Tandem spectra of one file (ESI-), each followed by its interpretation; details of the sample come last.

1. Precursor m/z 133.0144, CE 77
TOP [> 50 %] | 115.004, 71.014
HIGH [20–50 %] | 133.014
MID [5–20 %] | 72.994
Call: Composition C4H5O5-; not identified further. Class: Hydroxy acids and derivatives. tR 702 s.
Assigned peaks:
  71.014: C3H3O2-
  72.994: C2HO3-
  115.004: C4H3O4-
  133.014: C4H5O5- (precursor)

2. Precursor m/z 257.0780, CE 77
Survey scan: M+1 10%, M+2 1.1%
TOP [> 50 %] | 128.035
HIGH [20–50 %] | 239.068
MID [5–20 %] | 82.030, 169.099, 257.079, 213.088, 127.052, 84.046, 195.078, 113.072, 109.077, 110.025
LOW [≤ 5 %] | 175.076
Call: Composition C10H13N2O6-; not identified further. Class: Carboxylic acids and derivatives. tR 702 s.
Assigned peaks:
  82.030: C4H4NO-
  84.046: C4H6NO-
  109.077: C6H9N2-
  110.025: C5H4NO2-
  113.072: C5H9N2O-
  127.052: C5H7N2O2-
  128.035: C5H6NO3-
  169.099: C8H13N2O2-
  195.078: C9H11N2O3-
  213.088: C9H13N2O4-
  239.068: C10H11N2O5-
  257.079: C10H13N2O6- (precursor)

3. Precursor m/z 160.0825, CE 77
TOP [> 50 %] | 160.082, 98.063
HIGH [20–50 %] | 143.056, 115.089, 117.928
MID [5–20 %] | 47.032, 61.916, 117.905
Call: Unassigned. tR 701 s.

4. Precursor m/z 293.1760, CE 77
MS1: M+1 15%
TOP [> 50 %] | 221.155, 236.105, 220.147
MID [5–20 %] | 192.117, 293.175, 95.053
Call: Unassigned. tR 703 s.

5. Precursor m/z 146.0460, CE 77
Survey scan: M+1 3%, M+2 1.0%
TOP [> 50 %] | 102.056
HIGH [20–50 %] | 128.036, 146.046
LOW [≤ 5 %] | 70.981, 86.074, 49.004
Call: Composition C5H8NO4-; not identified further. tR 701 s.
Assigned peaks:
  102.056: C4H8NO2-
  128.036: C5H6NO3-
  146.046: C5H8NO4- (precursor)

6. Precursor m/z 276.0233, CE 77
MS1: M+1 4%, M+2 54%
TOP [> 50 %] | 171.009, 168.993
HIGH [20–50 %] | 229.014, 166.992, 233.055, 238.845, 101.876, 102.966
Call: Unknown. tR 705 s.

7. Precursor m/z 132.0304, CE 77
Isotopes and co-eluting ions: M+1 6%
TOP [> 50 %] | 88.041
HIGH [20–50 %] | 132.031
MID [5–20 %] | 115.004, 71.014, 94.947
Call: Aspartic acid, NC(CC(=O)O)C(=O)O; C4H7NO4, [M-H]-. No standard was run. Class: Carboxylic acids and derivatives. tR 701 s.
Assigned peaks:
  71.014: C3H3O2-
  88.041: C3H6NO2-
  115.004: C4H3O4-
  132.031: C4H6NO4- (precursor)
Candidates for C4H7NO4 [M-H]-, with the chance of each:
  Aspartic acid, NC(CC(=O)O)C(=O)O, p=0.97
  none of these, p=0.03

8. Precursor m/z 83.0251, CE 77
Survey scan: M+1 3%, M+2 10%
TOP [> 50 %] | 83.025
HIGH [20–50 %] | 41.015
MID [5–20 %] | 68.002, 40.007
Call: Ion C3H3N2O-, likely [M-H]- of C3H4N2O; structure open. tR 702 s.
Assigned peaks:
  68.002: C2N2O-•
  83.025: C3H3N2O- (precursor)
Candidates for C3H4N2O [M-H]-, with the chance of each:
  N-cyanoacetamide, CC(=O)NC#N, p=0.43
  none of these, p=0.57

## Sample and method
Organism: Escherichia coli
Acquired on: Thermo Orbitrap Exploris 240
Strain: clinical isolate
Dose: 4x MIC
Time: 4 h
Material: bacterial cell pellet
Data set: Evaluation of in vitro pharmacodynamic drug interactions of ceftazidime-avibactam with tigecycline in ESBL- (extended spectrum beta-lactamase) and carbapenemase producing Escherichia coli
